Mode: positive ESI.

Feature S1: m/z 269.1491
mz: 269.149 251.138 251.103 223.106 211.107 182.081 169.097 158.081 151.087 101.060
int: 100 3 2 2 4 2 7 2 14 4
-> Tentative composition C13H21N2O4+. This ion alone may not settle the call. Elutes at 7.1 min.
Peak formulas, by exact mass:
- 269.149: C13H21N2O4+ (precursor)
- 251.138: C13H19N2O3+
- 211.107: C10H15N2O3+
- 182.081: C9H12NO3+
- 169.097: C8H13N2O2+
- 158.081: C7H12NO3+
- 151.087: C8H11N2O+
- 101.060: C5H9O2+

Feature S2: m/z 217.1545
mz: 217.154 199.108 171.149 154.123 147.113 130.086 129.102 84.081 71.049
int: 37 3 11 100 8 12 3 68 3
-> Ion C10H21N2O3+, likely [M+H]+ of C10H20N2O3; structure open. Likely class: Carboxylic acids and derivatives. Elutes at 7.1 min.
Peak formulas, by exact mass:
- 217.154: C10H21N2O3+ (precursor)
- 171.149: C9H19N2O+
- 154.123: C9H16NO+
- 147.113: C6H15N2O2+
- 130.086: C6H12NO2+
- 84.081: C5H10N+

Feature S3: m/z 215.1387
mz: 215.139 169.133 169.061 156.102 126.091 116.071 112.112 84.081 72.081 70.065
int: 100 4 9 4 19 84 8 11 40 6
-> [M+H]+ of C10H18N2O3. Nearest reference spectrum Valylproline, CC(C)C(N)C(=O)N1CCCC1C(=O)O; the fit is partial, so an isomer is as likely. (Carboxylic acids and derivatives). Elutes at 7.1 min.
Peak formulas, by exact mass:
- 215.139: C10H19N2O3+ (precursor)
- 116.071: C5H10NO2+
- 84.081: C5H10N+
- 72.081: C4H10N+
- 70.065: C4H8N+

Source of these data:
Organism: Homo sapiens
Sample: method: LC-MS/MS positive, data-dependent MS2 setting IE1; extract: wet; treatment: vegan diet; material: stool
Data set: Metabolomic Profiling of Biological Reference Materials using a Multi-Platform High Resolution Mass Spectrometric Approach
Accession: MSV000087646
